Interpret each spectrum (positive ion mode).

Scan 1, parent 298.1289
<120.0809, 15> C8H10N+;<198.0916, 9> C13H12NO+;<216.1023, 10> C13H14NO2+ (CH6O4 lost);<234.1129, 70> C13H16NO3+ (CH2O2 + H2O lost);<244.0972, 10> C14H14NO3+ (3 H2O lost);<252.1234, 17> C13H18NO4+ (CH2O2 lost);<262.1078, 100> C14H16NO4+ (2 H2O lost);<263.1113, 9>;<280.1184, 88> C14H18NO5+ (H2O lost);<281.1223, 7>
Assignment: Level 3: related to the [M+H]+ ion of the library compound, O=CC(NC(Cc1ccccc1)C(=O)O)C(O)C(O)C(O)CO, with -CH2O (-30.0106 Da). (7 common, 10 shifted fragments) Ion C14H20NO6+, neutral C14H19NO6. Treat the relationship as a lead only. It comes off at 0.6 min.

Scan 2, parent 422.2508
<128.1072, 14> C7H14NO+;<147.0767, 25> C5H11N2O3+;<195.1495, 16> C11H19N2O+;<241.1551, 100> C12H21N2O3+;<260.1974, 17> C12H26N3O3+;<302.1717, 20> C13H24N3O5+;<302.2079, 11> C14H28N3O4+;<338.2080, 25> C17H28N3O4+ (CH8O4 lost);<339.1558, 19>;<369.2028, 11> C18H29N2O6+ (2 H2O + NH3 lost)
Assignment: C18H36N3O8+; most likely C18H35N3O8 as [M+H]+. No structure assigned. (p = 0.91). It comes off at 0.6 min.

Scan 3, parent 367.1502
<120.0810, 51> C8H10N+;<166.0865, 78> C9H12NO2+;<188.0708, 28> C11H10NO2+;<229.0975, 51> C13H13N2O2+;<231.1132, 82> C13H15N2O2+;<234.1129, 100> C13H16NO3+;<252.1231, 27> C13H18NO4+;<262.1079, 65> C14H16NO4+;<280.1183, 85> C14H18NO5+ (C3H5NO2 lost);<332.1134, 27> C17H18NO6+ (H2O + NH3 lost)
Assignment: C17H23N2O7+; most likely C17H22N2O7 as [M+H]+. No structure assigned. (p = 0.85). It comes off at 1.0 min.

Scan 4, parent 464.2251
<132.0657, 100> C5H10NO3+;<143.1181, 8> C7H15N2O+;<185.1287, 26> C9H17N2O2+;<213.1237, 12> C10H17N2O3+;<221.1288, 6> C12H17N2O2+;<245.1499, 8> C11H21N2O4+;<249.1237, 6> C13H17N2O3+;<269.1499, 13> C13H21N2O4+
Assignment: C19H34N3O10+; most likely C19H33N3O10 as [M+H]+. No structure assigned. (p = 0.91). It comes off at 1.1 min.

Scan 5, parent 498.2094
<162.0916, 19> C10H12NO+;<189.0872, 100> C7H13N2O4+;<190.0908, 4>;<264.1233, 5> C14H18NO4+;<275.1393, 8> C15H19N2O3+;<303.1346, 9> C16H19N2O4+;<336.1556, 12> C16H22N3O5+;<378.1665, 45> C18H24N3O6+;<379.1700, 6>;<414.1663, 11> C21H24N3O6+ (CH8O4 lost)
Assignment: C22H32N3O10+; most likely C22H31N3O10 as [M+H]+. No structure assigned. (p = 0.90). It comes off at 1.4 min.

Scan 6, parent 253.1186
<109.0761, 3> C6H9N2+;<163.1232, 13> C10H15N2+ (C2H2O4 lost);<166.0865, 5> C9H12NO2+ (C3H5NO2 lost);<191.1181, 23> C11H15N2O+ (CH2O3 lost);<206.1179, 6>;<217.0975, 4> C12H13N2O2+ (2 H2O lost);<235.1081, 60> C12H15N2O3+ (H2O lost);<236.0557, 5>;<236.1117, 4>;<253.1186, 100> precursor
Assignment: Ion formula C12H17N2O4+; adduct and structure open. (p = 0.99). It comes off at 1.4 min.

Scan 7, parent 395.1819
<126.0915, 100> C7H12NO+;<166.0865, 17> C9H12NO2+;<186.1128, 13> C9H16NO3+;<234.1128, 20> C13H16NO3+;<234.1242, 13>;<235.1558, 35>;<252.1236, 13> C13H18NO4+;<262.1079, 27> C14H16NO4+;<280.1184, 35> C14H18NO5+;<281.1611, 19>
Assignment: C19H27N2O7+; most likely C19H26N2O7 as [M+H]+. No structure assigned. (p = 0.94). It comes off at 2.4 min.

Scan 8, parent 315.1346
<121.0762, 10> C7H9N2+;<130.0654, 7> C9H8N+;<131.0494, 9> C9H7O+;<140.0708, 6> C7H10NO2+;<149.0600, 5> C9H9O2+;<225.1391, 14> C15H17N2+ (C2H2O4 lost);<227.1547, 21> C15H19N2+ (C2O4 lost);<269.1289, 44> C16H17N2O2+ (CH2O2 lost);<271.1445, 17> C16H19N2O2+ (CO2 lost);<315.1344, 100> precursor
Assignment: C17H19N2O4+; most likely C17H18N2O4 as [M+H]+. No structure assigned. (p = 0.85). It comes off at 2.5 min.

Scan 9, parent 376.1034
<103.0544, 53> C8H7+;<107.0493, 25> C7H7O+;<131.0493, 100> C9H7O+;<149.0599, 23> C9H9O2+;<182.0451, 74> C8H8NO4+;<266.0814, 18> C16H12NO3+;<268.0971, 30> C16H14NO3+;<284.0921, 87> C16H14NO4+ (C2H4O4 lost);<312.0870, 81> C17H14NO5+ (CH2O2 + H2O lost);<330.0976, 71> C17H16NO6+ (CH2O2 lost)
Assignment: Ion formula C18H18NO8+; adduct and structure open. (p = 0.99). It comes off at 2.8 min.

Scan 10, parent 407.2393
<120.0810, 7> C8H10N+;<128.1071, 100> C7H14NO+;<174.1127, 7> C8H16NO3+;<210.1128, 6> C11H16NO3+;<241.1914, 15> C13H25N2O2+;<245.1864, 24> C12H25N2O3+;<287.1969, 73> C14H27N2O4+;<288.2003, 6>;<323.1970, 37> C17H27N2O4+ (CH8O4 lost);<353.2083, 6> C18H29N2O5+ (3 H2O lost)
Assignment: Ion formula C18H35N2O8+; adduct and structure open. (p = 0.91). It comes off at 3.0 min.

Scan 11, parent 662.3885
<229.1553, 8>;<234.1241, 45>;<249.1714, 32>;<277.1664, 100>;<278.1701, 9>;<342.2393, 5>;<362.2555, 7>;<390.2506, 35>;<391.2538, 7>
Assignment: Unknown. It comes off at 3.9 min.

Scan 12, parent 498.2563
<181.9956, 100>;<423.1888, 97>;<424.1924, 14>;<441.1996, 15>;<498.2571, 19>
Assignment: Unknown. It comes off at 6.9 min.

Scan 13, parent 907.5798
<156.0424, 5> C3H11NO4P+;<299.2585, 100> C18H35O3+;<300.2621, 9>;<436.2829, 20> C21H43NO6P+;<454.2936, 31> C21H45NO7P+
Assignment: Ion formula C42H89N2O14P2+; adduct and structure open. Likely class: Glycerophospholipids. (p = 0.90). It comes off at 7.0 min.
Candidates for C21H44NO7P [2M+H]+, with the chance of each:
- 0.17 CCCCCCCCCCCCCCC(=O)OCC(O)COP(=O)(O)OCCNC (in silico)
- 0.14 CCC(C)CCCCCCCCCCC(=O)OCC(O)COP(=O)(O)OCCNC
- 0.69 other

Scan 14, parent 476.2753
<299.2586, 8> C18H35O3+;<401.2071, 24> C18H35NaO6P+ (C3H9NO lost);<419.2177, 100> C18H37NaO7P+ (C3H7N lost);<420.2210, 14>
Assignment: C21H44NNaO7P+; most likely C21H44NO7P as [M+Na]+. No structure assigned. (p = 0.99). It comes off at 7.0 min.
Candidates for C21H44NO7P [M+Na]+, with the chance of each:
- 0.30 CCC(C)CCCCCCCCCCC(=O)OCC(O)COP(=O)(O)OCCNC
- 0.14 CCCCCCCCCCCCCCC(=O)OCC(O)COP(=O)(O)OCCNC (in silico)
- 0.56 other

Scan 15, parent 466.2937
<101.0600, 8> C5H9O2+;<109.1014, 5> C8H13+;<113.0600, 10> C6H9O2+;<121.1014, 6> C9H13+;<123.0807, 10> C8H11O+;<135.1170, 5> C10H15+;<219.2111, 8> C16H27+;<237.2219, 5> C16H29O+;<311.2587, 100> C19H35O3+;<312.2623, 11>
Assignment: Ion formula C22H45NO7P+; adduct and structure open. (p = 0.95). It comes off at 7.0 min.

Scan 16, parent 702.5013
<103.0391, 100> C4H7O3+;<131.0704, 15> C6H11O3+;<133.0861, 81> C6H13O3+;<147.0654, 20> C6H11O4+;<163.0966, 5> C7H15O4+;<175.0966, 9> C8H15O4+;<177.1123, 23> C8H17O4+;<235.1183, 7> C10H19O6+;<561.4883, 29>;<562.4925, 5>
Assignment: C34H72NO13+; most likely C34H68O13 as [M+NH4]+. No structure assigned. (p = 0.97). It comes off at 7.7 min.
Candidates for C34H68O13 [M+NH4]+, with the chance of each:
- 0.19 CCCCCCCCOCCOCCOCCOCCOCCOCCOCCOCCOCCOCCOCC(=O)OC(C)(C)C
- 0.10 CCCCCCCCCCCCOCCOCCOCCOCCOCCOCCOCCOCCOCCOCCOCC(=O)O
- 0.03 CCCCCCCCCCCCOC(=O)COCCOCCOCCOCCOCCOCCOCCOCCOCCOCCO (in silico)
- 0.68 other

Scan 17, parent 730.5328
<103.0391, 100> C4H7O3+;<121.0858, 4> C5H13O3+;<123.0418, 5>;<131.0705, 11> C6H11O3+;<133.0861, 67> C6H13O3+;<147.0653, 15> C6H11O4+;<175.0968, 8> C8H15O4+;<177.1124, 15> C8H17O4+;<207.1228, 7> C9H19O5+;<235.1176, 6> C10H19O6+
Assignment: C36H76NO13+; most likely C36H72O13 as [M+NH4]+. No structure assigned. (p = 0.96). It comes off at 8.2 min.
Candidates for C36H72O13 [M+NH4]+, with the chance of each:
- 0.34 CCCCCCCCCCCCCCOCCOCCOCCOCCOCCOCCOCCOCCOCCOCCOCC(=O)O
- 0.16 CCCCCCCCCCOCCOCCOCCOCCOCCOCCOCCOCCOCCOCCOCC(=O)OC(C)(C)C
- 0.03 CCCCCCCCCCCCCCOC(=O)COCCOCCOCCOCCOCCOCCOCCOCCOCCOCCO (in silico)
- 0.47 other

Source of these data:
Species: Brevibacillus sp. CF112
Instrument: Q Exactive
Study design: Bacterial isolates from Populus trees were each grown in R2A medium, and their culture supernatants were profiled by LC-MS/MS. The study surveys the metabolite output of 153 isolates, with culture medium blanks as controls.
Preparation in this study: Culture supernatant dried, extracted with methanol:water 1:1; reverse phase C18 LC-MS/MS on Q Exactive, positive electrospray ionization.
Strain: Brevibacillus sp. CF112
Material: culture supernatant
Medium: R2A
Method: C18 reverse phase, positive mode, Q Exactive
Extract: methanol-water (1:1)
Data set: Populus trees 153 microbial isolates
